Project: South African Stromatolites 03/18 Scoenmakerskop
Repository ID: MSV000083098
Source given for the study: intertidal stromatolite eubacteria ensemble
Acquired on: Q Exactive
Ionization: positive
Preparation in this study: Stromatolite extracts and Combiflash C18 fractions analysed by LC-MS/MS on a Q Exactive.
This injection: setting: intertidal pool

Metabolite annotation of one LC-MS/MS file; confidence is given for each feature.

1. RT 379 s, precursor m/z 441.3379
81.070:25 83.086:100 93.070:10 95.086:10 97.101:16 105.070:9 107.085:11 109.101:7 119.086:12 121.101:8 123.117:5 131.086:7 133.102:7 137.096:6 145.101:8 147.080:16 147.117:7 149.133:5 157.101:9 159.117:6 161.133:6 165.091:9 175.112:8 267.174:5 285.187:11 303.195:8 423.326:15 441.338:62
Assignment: Ion formula C29H45O3+; adduct and structure open. Class: Steroids and steroid derivatives.
Fragment ions: m/z 81.070 C6H9+; m/z 83.086 C6H11+; m/z 93.070 C7H9+; m/z 95.086 C7H11+; m/z 97.101 C7H13+; m/z 105.070 C8H9+; m/z 107.085 C8H11+; m/z 109.101 C8H13+; m/z 119.086 C9H11+; m/z 121.101 C9H13+; m/z 123.117 C9H15+; m/z 131.086 C10H11+; m/z 133.102 C10H13+; m/z 137.096 C9H13O+; m/z 145.101 C11H13+; m/z 147.080 C10H11O+; m/z 147.117 C11H15+; m/z 149.133 C11H17+; m/z 157.101 C12H13+; m/z 159.117 C12H15+; m/z 161.133 C12H17+; m/z 165.091 C10H13O2+; m/z 175.112 C12H15O+; m/z 267.174 C19H23O+ (C10H22O2 lost); m/z 285.187 C19H25O2+ (C10H20O lost); m/z 303.195 C19H27O3+ (C10H18 lost); m/z 423.326 C29H43O2+ (H2O lost); m/z 441.338 precursor

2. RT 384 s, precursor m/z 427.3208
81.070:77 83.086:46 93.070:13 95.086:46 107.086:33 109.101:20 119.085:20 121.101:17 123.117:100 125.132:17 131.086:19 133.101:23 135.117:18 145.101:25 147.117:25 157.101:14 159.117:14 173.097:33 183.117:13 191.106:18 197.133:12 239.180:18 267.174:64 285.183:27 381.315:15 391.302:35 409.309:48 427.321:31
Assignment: Ion formula C28H43O3+; adduct and structure open.
Fragment ions: m/z 81.070 C6H9+; m/z 83.086 C6H11+; m/z 93.070 C7H9+; m/z 95.086 C7H11+; m/z 107.086 C8H11+; m/z 109.101 C8H13+; m/z 119.085 C9H11+; m/z 121.101 C9H13+; m/z 123.117 C9H15+; m/z 125.132 C9H17+; m/z 131.086 C10H11+; m/z 133.101 C10H13+; m/z 135.117 C10H15+; m/z 145.101 C11H13+; m/z 147.117 C11H15+; m/z 157.101 C12H13+; m/z 159.117 C12H15+; m/z 173.097 C12H13O+; m/z 183.117 C14H15+; m/z 191.106 C12H15O2+; m/z 197.133 C15H17+; m/z 239.180 C18H23+ (C10H20O3 lost); m/z 267.174 C19H23O+ (C9H20O2 lost); m/z 381.315 C27H41O+ (CH2O2 lost); m/z 409.309 C28H41O2+ (H2O lost); m/z 427.321 precursor

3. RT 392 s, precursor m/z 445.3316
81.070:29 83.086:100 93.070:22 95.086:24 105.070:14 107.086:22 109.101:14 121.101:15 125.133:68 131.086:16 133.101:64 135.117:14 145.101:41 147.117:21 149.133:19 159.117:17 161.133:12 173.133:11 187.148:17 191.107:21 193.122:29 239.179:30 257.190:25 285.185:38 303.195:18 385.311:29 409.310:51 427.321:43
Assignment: Ion formula C28H45O4+; adduct and structure open.
Fragment ions: m/z 81.070 C6H9+; m/z 83.086 C6H11+; m/z 93.070 C7H9+; m/z 95.086 C7H11+; m/z 105.070 C8H9+; m/z 107.086 C8H11+; m/z 109.101 C8H13+; m/z 121.101 C9H13+; m/z 125.133 C9H17+; m/z 131.086 C10H11+; m/z 133.101 C10H13+; m/z 135.117 C10H15+; m/z 145.101 C11H13+; m/z 147.117 C11H15+; m/z 149.133 C11H17+; m/z 159.117 C12H15+; m/z 161.133 C12H17+; m/z 173.133 C13H17+; m/z 187.148 C14H19+; m/z 191.107 C12H15O2+; m/z 193.122 C12H17O2+; m/z 239.179 C18H23+; m/z 257.190 C18H25O+ (C10H20O3 lost); m/z 285.185 C19H25O2+ (C9H20O2 lost); m/z 303.195 C19H27O3+ (C9H18O lost); m/z 385.311 C26H41O2+ (C2H4O2 lost); m/z 409.310 C28H41O2+ (2 H2O lost); m/z 427.321 C28H43O3+ (H2O lost)

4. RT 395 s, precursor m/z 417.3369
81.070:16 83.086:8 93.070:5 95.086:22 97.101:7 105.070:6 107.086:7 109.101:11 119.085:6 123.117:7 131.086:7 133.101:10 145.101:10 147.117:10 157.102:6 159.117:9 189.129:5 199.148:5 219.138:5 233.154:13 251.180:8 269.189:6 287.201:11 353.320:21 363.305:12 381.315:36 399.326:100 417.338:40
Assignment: Ion formula C27H45O3+; adduct and structure open. Class: Steroids and steroid derivatives.
Candidates for C27H44O3 [M+H]+, with the chance of each: CC(C)CCCC(C)C1CCC2C3=CC(=O)C4CC(O)C(O)CC4(C)C3CCC21C: 0.07; CC(C)CCCC(C)C1CCC2C3C(=O)C(=O)C4CC(O)CCC4(C)C3CCC12C: 0.07; other: 0.86
Fragment ions: m/z 81.070 C6H9+; m/z 83.086 C6H11+; m/z 93.070 C7H9+; m/z 95.086 C7H11+; m/z 97.101 C7H13+; m/z 105.070 C8H9+; m/z 107.086 C8H11+; m/z 109.101 C8H13+; m/z 119.085 C9H11+; m/z 123.117 C9H15+; m/z 131.086 C10H11+; m/z 133.101 C10H13+; m/z 145.101 C11H13+; m/z 147.117 C11H15+; m/z 157.102 C12H13+; m/z 159.117 C12H15+; m/z 199.148 C15H19+; m/z 219.138 C14H19O2+ (C13H26O lost); m/z 233.154 C15H21O2+ (C12H24O lost); m/z 287.201 C19H27O2+ (C8H18O lost); m/z 353.320 C26H41+ (CH2O2 + H2O lost); m/z 363.305 C27H39+ (3 H2O lost); m/z 381.315 C27H41O+ (2 H2O lost); m/z 399.326 C27H43O2+ (H2O lost); m/z 417.338 precursor

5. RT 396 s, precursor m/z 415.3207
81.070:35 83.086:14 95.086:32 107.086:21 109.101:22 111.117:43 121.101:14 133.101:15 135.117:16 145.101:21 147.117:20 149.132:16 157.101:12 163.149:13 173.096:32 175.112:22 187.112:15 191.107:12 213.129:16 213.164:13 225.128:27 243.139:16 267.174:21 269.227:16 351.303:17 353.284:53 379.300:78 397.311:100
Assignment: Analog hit: 7-Oxocholesterol | CC(C)CCCC(C)C1CCC2C3C(=O)C=C4CC(O)CCC4(C)C3CCC12C | [M+H]+ | delta +13.9793 | +O -H2. Ion C27H43O3+, neutral C27H42O3. The scaffold is a hypothesis.
Fragment ions: m/z 81.070 C6H9+; m/z 83.086 C6H11+; m/z 95.086 C7H11+; m/z 107.086 C8H11+; m/z 109.101 C8H13+; m/z 121.101 C9H13+; m/z 133.101 C10H13+; m/z 135.117 C10H15+; m/z 145.101 C11H13+; m/z 147.117 C11H15+; m/z 149.132 C11H17+; m/z 157.101 C12H13+; m/z 173.096 C12H13O+; m/z 175.112 C12H15O+; m/z 187.112 C13H15O+; m/z 191.107 C12H15O2+; m/z 213.164 C16H21+; m/z 225.128 C16H17O+ (C11H26O2 lost); m/z 243.139 C16H19O2+ (C11H24O lost); m/z 379.300 C27H39O+ (2 H2O lost); m/z 397.311 C27H41O2+ (H2O lost)

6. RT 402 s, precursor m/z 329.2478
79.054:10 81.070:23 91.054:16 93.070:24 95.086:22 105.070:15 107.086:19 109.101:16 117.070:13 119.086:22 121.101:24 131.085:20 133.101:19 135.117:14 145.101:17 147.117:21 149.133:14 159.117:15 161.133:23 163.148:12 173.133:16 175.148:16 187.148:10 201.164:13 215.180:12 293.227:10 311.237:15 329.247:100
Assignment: Ion formula C22H33O2+; adduct and structure open. Class: Fatty Acyls.
Fragment ions: m/z 79.054 C6H7+; m/z 81.070 C6H9+; m/z 91.054 C7H7+; m/z 93.070 C7H9+; m/z 95.086 C7H11+; m/z 105.070 C8H9+; m/z 107.086 C8H11+; m/z 109.101 C8H13+; m/z 117.070 C9H9+; m/z 119.086 C9H11+; m/z 121.101 C9H13+; m/z 131.085 C10H11+ (C12H22O2 lost); m/z 133.101 C10H13+ (C12H20O2 lost); m/z 135.117 C10H15+ (C12H18O2 lost); m/z 145.101 C11H13+ (C11H20O2 lost); m/z 147.117 C11H15+ (C11H18O2 lost); m/z 149.133 C11H17+ (C11H16O2 lost); m/z 159.117 C12H15+ (C10H18O2 lost); m/z 161.133 C12H17+ (C10H16O2 lost); m/z 163.148 C12H19+ (C10H14O2 lost); m/z 173.133 C13H17+ (C9H16O2 lost); m/z 175.148 C13H19+ (C9H14O2 lost); m/z 187.148 C14H19+ (C8H14O2 lost); m/z 201.164 C15H21+ (C7H12O2 lost); m/z 215.180 C16H23+ (C6H10O2 lost); m/z 293.227 C22H29+ (2 H2O lost); m/z 311.237 C22H31O+ (H2O lost); m/z 329.247 precursor

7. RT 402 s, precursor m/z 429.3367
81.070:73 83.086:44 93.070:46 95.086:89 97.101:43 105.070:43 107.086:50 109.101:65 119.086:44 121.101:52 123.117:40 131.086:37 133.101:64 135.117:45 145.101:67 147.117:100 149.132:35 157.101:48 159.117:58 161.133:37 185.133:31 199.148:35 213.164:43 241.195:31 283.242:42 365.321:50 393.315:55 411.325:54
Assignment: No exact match. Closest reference: cholestan-6-oxo-3,5-diol (LMST01010126), CC(C)CCCC(C)C1CCC2C3CC(=O)C4(O)CC(O)CCC4(C)C3CCC12C ([M+H-H2O]+ 401.3414), shifted by +27.9949 (+CO). That gives C28H45O3+. The link is tentative.
Fragment ions: m/z 81.070 C6H9+; m/z 83.086 C6H11+; m/z 93.070 C7H9+; m/z 95.086 C7H11+; m/z 97.101 C7H13+; m/z 105.070 C8H9+; m/z 107.086 C8H11+; m/z 109.101 C8H13+; m/z 119.086 C9H11+; m/z 121.101 C9H13+; m/z 123.117 C9H15+; m/z 131.086 C10H11+; m/z 133.101 C10H13+; m/z 135.117 C10H15+; m/z 145.101 C11H13+; m/z 147.117 C11H15+; m/z 149.132 C11H17+; m/z 157.101 C12H13+; m/z 159.117 C12H15+; m/z 161.133 C12H17+; m/z 185.133 C14H17+; m/z 199.148 C15H19+; m/z 213.164 C16H21+; m/z 365.321 C27H41+ (CH2O2 + H2O lost); m/z 393.315 C28H41O+ (2 H2O lost); m/z 411.325 C28H43O2+ (H2O lost)

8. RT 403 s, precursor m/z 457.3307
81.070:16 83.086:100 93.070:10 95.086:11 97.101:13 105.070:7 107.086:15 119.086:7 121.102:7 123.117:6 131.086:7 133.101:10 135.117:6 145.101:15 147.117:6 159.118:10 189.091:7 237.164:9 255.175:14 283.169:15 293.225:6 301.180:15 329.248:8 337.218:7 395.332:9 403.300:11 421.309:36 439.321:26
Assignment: Ion formula C29H45O4+; adduct and structure open.
Fragment ions: m/z 81.070 C6H9+; m/z 83.086 C6H11+; m/z 93.070 C7H9+; m/z 95.086 C7H11+; m/z 97.101 C7H13+; m/z 105.070 C8H9+; m/z 107.086 C8H11+; m/z 119.086 C9H11+; m/z 121.102 C9H13+; m/z 123.117 C9H15+; m/z 131.086 C10H11+; m/z 133.101 C10H13+; m/z 135.117 C10H15+; m/z 145.101 C11H13+; m/z 147.117 C11H15+; m/z 159.118 C12H15+; m/z 189.091 C12H13O2+; m/z 237.164 C18H21+; m/z 255.175 C18H23O+; m/z 283.169 C19H23O2+ (C10H22O2 lost); m/z 293.225 C22H29+ (C7H16O4 lost); m/z 301.180 C19H25O3+ (C10H20O lost); m/z 329.248 C22H33O2+ (C7H12O2 lost); m/z 395.332 C28H43O+ (CH2O3 lost); m/z 403.300 C29H39O+ (3 H2O lost); m/z 421.309 C29H41O2+ (2 H2O lost); m/z 439.321 C29H43O3+ (H2O lost)

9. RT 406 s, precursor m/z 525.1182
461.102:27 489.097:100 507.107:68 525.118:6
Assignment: Ion C30H21O9+, likely [M+H]+ of C30H20O9; structure open. Class: Anthracenes.
Fragment ions: m/z 461.102 C29H17O6+ (CH2O2 + H2O lost); m/z 489.097 C30H17O7+ (2 H2O lost); m/z 507.107 C30H19O8+ (H2O lost); m/z 525.118 precursor

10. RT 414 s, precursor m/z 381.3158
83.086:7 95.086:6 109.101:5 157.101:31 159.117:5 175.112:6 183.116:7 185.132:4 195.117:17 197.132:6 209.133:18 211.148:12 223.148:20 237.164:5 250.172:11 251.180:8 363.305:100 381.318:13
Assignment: Ion formula C27H41O+; adduct and structure open.
Fragment ions: m/z 83.086 C6H11+; m/z 95.086 C7H11+; m/z 109.101 C8H13+; m/z 157.101 C12H13+; m/z 159.117 C12H15+; m/z 175.112 C12H15O+; m/z 183.116 C14H15+ (C13H26O lost); m/z 185.132 C14H17+ (C13H24O lost); m/z 195.117 C15H15+ (C12H26O lost); m/z 197.132 C15H17+ (C12H24O lost); m/z 209.133 C16H17+ (C11H24O lost); m/z 211.148 C16H19+ (C11H22O lost); m/z 223.148 C17H19+ (C10H22O lost); m/z 237.164 C18H21+ (C9H20O lost); m/z 250.172 C19H22+•; m/z 251.180 C19H23+ (C8H18O lost); m/z 363.305 C27H39+ (H2O lost); m/z 381.318 precursor

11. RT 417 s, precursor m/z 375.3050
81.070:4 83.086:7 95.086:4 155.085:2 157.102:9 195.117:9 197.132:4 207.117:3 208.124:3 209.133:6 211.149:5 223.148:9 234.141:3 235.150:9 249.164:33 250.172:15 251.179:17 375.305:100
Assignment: Ion formula C28H39+; adduct and structure open.
Fragment ions: m/z 81.070 C6H9+; m/z 83.086 C6H11+; m/z 95.086 C7H11+; m/z 157.102 C12H13+; m/z 195.117 C15H15+ (C13H24 lost); m/z 197.132 C15H17+ (C13H22 lost); m/z 207.117 C16H15+ (C12H24 lost); m/z 209.133 C16H17+ (C12H22 lost); m/z 211.149 C16H19+ (C12H20 lost); m/z 223.148 C17H19+ (C11H20 lost); m/z 234.141 C18H18+•; m/z 249.164 C19H21+ (C9H18 lost); m/z 250.172 C19H22+•; m/z 251.179 C19H23+ (C9H16 lost); m/z 375.305 precursor

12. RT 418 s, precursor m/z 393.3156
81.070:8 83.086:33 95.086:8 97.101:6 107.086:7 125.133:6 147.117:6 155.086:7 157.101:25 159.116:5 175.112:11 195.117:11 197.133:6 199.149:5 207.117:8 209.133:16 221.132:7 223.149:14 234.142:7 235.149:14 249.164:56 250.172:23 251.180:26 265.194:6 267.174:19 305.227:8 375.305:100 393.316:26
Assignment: Ion formula C28H41O+; adduct and structure open.
Fragment ions: m/z 81.070 C6H9+; m/z 83.086 C6H11+; m/z 95.086 C7H11+; m/z 97.101 C7H13+; m/z 107.086 C8H11+; m/z 125.133 C9H17+; m/z 147.117 C11H15+; m/z 155.086 C12H11+; m/z 157.101 C12H13+; m/z 159.116 C12H15+; m/z 175.112 C12H15O+; m/z 195.117 C15H15+ (C13H26O lost); m/z 197.133 C15H17+ (C13H24O lost); m/z 199.149 C15H19+ (C13H22O lost); m/z 207.117 C16H15+ (C12H26O lost); m/z 209.133 C16H17+ (C12H24O lost); m/z 221.132 C17H17+ (C11H24O lost); m/z 223.149 C17H19+ (C11H22O lost); m/z 235.149 C18H19+ (C10H22O lost); m/z 249.164 C19H21+ (C9H20O lost); m/z 250.172 C19H22+•; m/z 251.180 C19H23+ (C9H18O lost); m/z 265.194 C20H25+ (C8H16O lost); m/z 267.174 C19H23O+ (C9H18 lost); m/z 305.227 C23H29+ (C5H12O lost); m/z 375.305 C28H39+ (H2O lost); m/z 393.316 precursor

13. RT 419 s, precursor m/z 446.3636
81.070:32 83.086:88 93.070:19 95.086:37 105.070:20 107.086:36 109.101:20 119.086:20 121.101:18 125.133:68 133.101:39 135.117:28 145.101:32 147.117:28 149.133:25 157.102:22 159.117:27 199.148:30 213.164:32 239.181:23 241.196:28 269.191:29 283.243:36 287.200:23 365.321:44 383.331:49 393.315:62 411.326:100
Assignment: Ion C28H48NO3+, likely [M+NH4]+ of C28H44O3; structure open.
Candidates for C28H44O3 [M+NH4]+, with the chance of each: Ergosterol peroxide, CC(C)C(C)C=CC(C)C1CCC2C1(C)CCC1C23C=CC2(CC(O)CCC12C)OO3: 0.30; other: 0.70
Fragment ions: m/z 81.070 C6H9+; m/z 83.086 C6H11+; m/z 93.070 C7H9+; m/z 95.086 C7H11+; m/z 105.070 C8H9+; m/z 107.086 C8H11+; m/z 109.101 C8H13+; m/z 119.086 C9H11+; m/z 121.101 C9H13+; m/z 125.133 C9H17+; m/z 133.101 C10H13+; m/z 135.117 C10H15+; m/z 145.101 C11H13+; m/z 147.117 C11H15+; m/z 149.133 C11H17+; m/z 157.102 C12H13+; m/z 159.117 C12H15+; m/z 199.148 C15H19+; m/z 213.164 C16H21+; m/z 239.181 C18H23+; m/z 241.196 C18H25+; m/z 283.243 C21H31+ (C7H17NO3 lost); m/z 287.200 C19H27O2+ (C9H21NO lost); m/z 365.321 C27H41+ (CH7NO3 lost); m/z 383.331 C27H43O+ (CH5NO2 lost); m/z 393.315 C28H41O+ (2 H2O + NH3 lost); m/z 411.326 C28H43O2+ (H2O + NH3 lost)

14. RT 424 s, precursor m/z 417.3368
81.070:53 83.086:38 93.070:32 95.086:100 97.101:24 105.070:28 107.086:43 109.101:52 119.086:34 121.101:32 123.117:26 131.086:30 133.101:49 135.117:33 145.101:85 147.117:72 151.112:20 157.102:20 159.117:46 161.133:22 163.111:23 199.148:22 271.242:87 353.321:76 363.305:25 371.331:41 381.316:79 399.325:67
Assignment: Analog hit: Deoxycholic acid | CC(CCC(=O)O)C1CCC2C3CCC4CC(O)CCC4(C)C3CC(O)C12C | [M+H-H2O]+ | delta +42.0470 | +C3H6. That gives C27H45O3+. The scaffold is a hypothesis.
Fragment ions: m/z 81.070 C6H9+; m/z 83.086 C6H11+; m/z 93.070 C7H9+; m/z 95.086 C7H11+; m/z 97.101 C7H13+; m/z 105.070 C8H9+; m/z 107.086 C8H11+; m/z 109.101 C8H13+; m/z 119.086 C9H11+; m/z 121.101 C9H13+; m/z 123.117 C9H15+; m/z 131.086 C10H11+; m/z 133.101 C10H13+; m/z 135.117 C10H15+; m/z 145.101 C11H13+; m/z 147.117 C11H15+; m/z 157.102 C12H13+; m/z 159.117 C12H15+; m/z 161.133 C12H17+; m/z 199.148 C15H19+; m/z 353.321 C26H41+ (CH2O2 + H2O lost); m/z 363.305 C27H39+ (3 H2O lost); m/z 381.316 C27H41O+ (2 H2O lost); m/z 399.325 C27H43O2+ (H2O lost)

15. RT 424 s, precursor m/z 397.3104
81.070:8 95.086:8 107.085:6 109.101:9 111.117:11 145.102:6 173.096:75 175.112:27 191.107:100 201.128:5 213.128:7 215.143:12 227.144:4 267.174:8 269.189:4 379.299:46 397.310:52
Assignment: Ion C27H41O2+, likely [M+H]+ of C27H40O2; structure open. Class: Steroids and steroid derivatives.
Candidates for C27H40O2 [M+H]+, with the chance of each: CC(C)=CCCC(C)C1CCC2C3=C(CCC21C)C1(C)CCC(O)CC1=CC3=O (in silico): 0.13; other: 0.87
Fragment ions: m/z 81.070 C6H9+; m/z 95.086 C7H11+; m/z 107.085 C8H11+; m/z 109.101 C8H13+; m/z 111.117 C8H15+; m/z 145.102 C11H13+; m/z 173.096 C12H13O+; m/z 175.112 C12H15O+; m/z 191.107 C12H15O2+; m/z 201.128 C14H17O+ (C13H24O lost); m/z 213.128 C15H17O+ (C12H24O lost); m/z 215.143 C15H19O+ (C12H22O lost); m/z 227.144 C16H19O+ (C11H22O lost); m/z 267.174 C19H23O+ (C8H18O lost); m/z 269.189 C19H25O+ (C8H16O lost); m/z 379.299 C27H39O+ (H2O lost); m/z 397.310 precursor

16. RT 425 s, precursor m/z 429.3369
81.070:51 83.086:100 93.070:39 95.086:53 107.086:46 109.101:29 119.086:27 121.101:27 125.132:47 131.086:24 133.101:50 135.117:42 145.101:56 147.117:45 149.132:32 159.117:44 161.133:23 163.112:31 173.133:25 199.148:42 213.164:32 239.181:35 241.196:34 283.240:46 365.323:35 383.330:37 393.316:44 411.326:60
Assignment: Ion C28H45O3+, likely [M+H]+ of C28H44O3; structure open.
Fragment ions: m/z 81.070 C6H9+; m/z 83.086 C6H11+; m/z 93.070 C7H9+; m/z 95.086 C7H11+; m/z 107.086 C8H11+; m/z 109.101 C8H13+; m/z 119.086 C9H11+; m/z 121.101 C9H13+; m/z 125.132 C9H17+; m/z 131.086 C10H11+; m/z 133.101 C10H13+; m/z 135.117 C10H15+; m/z 145.101 C11H13+; m/z 147.117 C11H15+; m/z 149.132 C11H17+; m/z 159.117 C12H15+; m/z 161.133 C12H17+; m/z 163.112 C11H15O+; m/z 173.133 C13H17+; m/z 199.148 C15H19+; m/z 213.164 C16H21+; m/z 239.181 C18H23+ (C10H22O3 lost); m/z 241.196 C18H25+ (C10H20O3 lost); m/z 383.330 C27H43O+ (CH2O2 lost); m/z 393.316 C28H41O+ (2 H2O lost); m/z 411.326 C28H43O2+ (H2O lost)

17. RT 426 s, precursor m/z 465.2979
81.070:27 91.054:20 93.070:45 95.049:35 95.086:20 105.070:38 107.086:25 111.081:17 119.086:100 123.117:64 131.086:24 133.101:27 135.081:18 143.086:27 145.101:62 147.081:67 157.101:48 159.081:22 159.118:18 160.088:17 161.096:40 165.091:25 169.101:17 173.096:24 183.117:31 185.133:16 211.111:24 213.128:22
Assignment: Ion formula C28H42NaO4+; adduct and structure open. Another ion of the same compound would help confirm this.
Fragment ions: m/z 81.070 C6H9+; m/z 91.054 C7H7+; m/z 93.070 C7H9+; m/z 95.049 C6H7O+; m/z 95.086 C7H11+; m/z 105.070 C8H9+; m/z 107.086 C8H11+; m/z 111.081 C7H11O+; m/z 119.086 C9H11+; m/z 123.117 C9H15+; m/z 131.086 C10H11+; m/z 133.101 C10H13+; m/z 135.081 C9H11O+; m/z 143.086 C11H11+; m/z 145.101 C11H13+; m/z 147.081 C10H11O+; m/z 157.101 C12H13+; m/z 159.081 C11H11O+; m/z 159.118 C12H15+; m/z 160.088 C11H12O+•; m/z 161.096 C11H13O+; m/z 165.091 C10H13O2+; m/z 169.101 C13H13+; m/z 173.096 C12H13O+; m/z 183.117 C14H15+; m/z 185.133 C14H17+; m/z 211.111 C15H15O+; m/z 213.128 C15H17O+

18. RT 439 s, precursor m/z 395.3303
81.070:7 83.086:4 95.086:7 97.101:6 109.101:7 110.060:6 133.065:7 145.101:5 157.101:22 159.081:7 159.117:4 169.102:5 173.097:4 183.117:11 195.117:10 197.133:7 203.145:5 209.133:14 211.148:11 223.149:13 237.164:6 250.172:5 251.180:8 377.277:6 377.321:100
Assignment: Ion formula C28H43O+; adduct and structure open.
Fragment ions: m/z 81.070 C6H9+; m/z 83.086 C6H11+; m/z 95.086 C7H11+; m/z 97.101 C7H13+; m/z 109.101 C8H13+; m/z 133.065 C9H9O+; m/z 145.101 C11H13+; m/z 157.101 C12H13+; m/z 159.081 C11H11O+; m/z 159.117 C12H15+; m/z 169.102 C13H13+; m/z 173.097 C12H13O+; m/z 183.117 C14H15+; m/z 195.117 C15H15+; m/z 197.133 C15H17+ (C13H26O lost); m/z 209.133 C16H17+ (C12H26O lost); m/z 211.148 C16H19+ (C12H24O lost); m/z 223.149 C17H19+ (C11H24O lost); m/z 237.164 C18H21+ (C10H22O lost); m/z 251.180 C19H23+ (C9H20O lost); m/z 377.321 C28H41+ (H2O lost)

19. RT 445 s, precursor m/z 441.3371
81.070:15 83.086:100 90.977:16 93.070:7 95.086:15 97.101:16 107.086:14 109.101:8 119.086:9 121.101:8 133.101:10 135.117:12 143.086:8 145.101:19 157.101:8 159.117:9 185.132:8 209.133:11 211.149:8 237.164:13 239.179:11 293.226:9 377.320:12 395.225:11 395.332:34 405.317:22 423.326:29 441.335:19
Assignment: Ion formula C29H45O3+; adduct and structure open. Class: Steroids and steroid derivatives.
Fragment ions: m/z 81.070 C6H9+; m/z 83.086 C6H11+; m/z 93.070 C7H9+; m/z 95.086 C7H11+; m/z 97.101 C7H13+; m/z 107.086 C8H11+; m/z 109.101 C8H13+; m/z 119.086 C9H11+; m/z 121.101 C9H13+; m/z 133.101 C10H13+; m/z 135.117 C10H15+; m/z 143.086 C11H11+; m/z 145.101 C11H13+; m/z 157.101 C12H13+; m/z 159.117 C12H15+; m/z 185.132 C14H17+; m/z 209.133 C16H17+; m/z 211.149 C16H19+; m/z 237.164 C18H21+; m/z 239.179 C18H23+; m/z 293.226 C22H29+ (C7H16O3 lost); m/z 377.320 C28H41+ (CH2O2 + H2O lost); m/z 395.332 C28H43O+ (CH2O2 lost); m/z 405.317 C29H41O+ (2 H2O lost); m/z 423.326 C29H43O2+ (H2O lost); m/z 441.335 precursor

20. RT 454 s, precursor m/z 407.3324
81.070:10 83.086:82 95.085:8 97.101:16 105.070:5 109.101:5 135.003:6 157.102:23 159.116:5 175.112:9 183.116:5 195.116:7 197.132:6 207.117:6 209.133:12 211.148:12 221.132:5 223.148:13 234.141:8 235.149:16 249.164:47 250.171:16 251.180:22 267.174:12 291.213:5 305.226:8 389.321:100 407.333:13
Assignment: Ion formula C29H43O+; adduct and structure open. Class: Steroids and steroid derivatives.
Fragment ions: m/z 81.070 C6H9+; m/z 83.086 C6H11+; m/z 95.085 C7H11+; m/z 97.101 C7H13+; m/z 105.070 C8H9+; m/z 109.101 C8H13+; m/z 157.102 C12H13+; m/z 159.116 C12H15+; m/z 175.112 C12H15O+; m/z 183.116 C14H15+; m/z 195.116 C15H15+; m/z 197.132 C15H17+; m/z 207.117 C16H15+; m/z 209.133 C16H17+ (C13H26O lost); m/z 211.148 C16H19+ (C13H24O lost); m/z 221.132 C17H17+ (C12H26O lost); m/z 223.148 C17H19+ (C12H24O lost); m/z 235.149 C18H19+ (C11H24O lost); m/z 249.164 C19H21+ (C10H22O lost); m/z 250.171 C19H22+•; m/z 251.180 C19H23+ (C10H20O lost); m/z 267.174 C19H23O+ (C10H20 lost); m/z 305.226 C23H29+ (C6H14O lost); m/z 389.321 C29H41+ (H2O lost); m/z 407.333 precursor

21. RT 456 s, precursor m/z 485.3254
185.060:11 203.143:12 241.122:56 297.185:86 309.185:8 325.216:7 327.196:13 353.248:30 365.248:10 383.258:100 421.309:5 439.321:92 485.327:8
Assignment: Ion C30H45O5+, likely [M+H]+ of C30H44O5; structure open.
Fragment ions: m/z 185.060 C12H9O2+; m/z 203.143 C14H19O+; m/z 241.122 C16H17O2+; m/z 297.185 C20H25O2+ (C10H20O3 lost); m/z 309.185 C21H25O2+ (C9H20O3 lost); m/z 325.216 C22H29O2+ (C8H16O3 lost); m/z 327.196 C21H27O3+ (C9H18O2 lost); m/z 353.248 C24H33O2+ (C6H12O3 lost); m/z 365.248 C25H33O2+ (C5H12O3 lost); m/z 383.258 C25H35O3+ (C5H10O2 lost); m/z 421.309 C29H41O2+ (CH2O2 + H2O lost); m/z 439.321 C29H43O3+ (CH2O2 lost); m/z 485.327 precursor

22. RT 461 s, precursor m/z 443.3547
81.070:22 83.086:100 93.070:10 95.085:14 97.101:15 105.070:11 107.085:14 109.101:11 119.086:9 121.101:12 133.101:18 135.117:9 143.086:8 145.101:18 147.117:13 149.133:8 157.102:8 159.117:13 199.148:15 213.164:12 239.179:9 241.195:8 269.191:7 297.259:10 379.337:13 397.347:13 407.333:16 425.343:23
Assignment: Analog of Ergosterol peroxide (CC(C)C(C)C=CC(C)C1CCC2C1(C)CCC1C23C=CC2(CC(O)CCC12C)OO3); mass difference +14.0157, +CH2. Formula C29H46O3, [M+H]+. The scaffold is a hypothesis.
Fragment ions: m/z 81.070 C6H9+; m/z 83.086 C6H11+; m/z 93.070 C7H9+; m/z 95.085 C7H11+; m/z 97.101 C7H13+; m/z 105.070 C8H9+; m/z 107.085 C8H11+; m/z 109.101 C8H13+; m/z 119.086 C9H11+; m/z 121.101 C9H13+; m/z 133.101 C10H13+; m/z 135.117 C10H15+; m/z 145.101 C11H13+; m/z 147.117 C11H15+; m/z 149.133 C11H17+; m/z 157.102 C12H13+; m/z 159.117 C12H15+; m/z 199.148 C15H19+; m/z 213.164 C16H21+; m/z 269.191 C19H25O+ (C10H22O2 lost); m/z 407.333 C29H43O+ (2 H2O lost); m/z 425.343 C29H45O2+ (H2O lost)
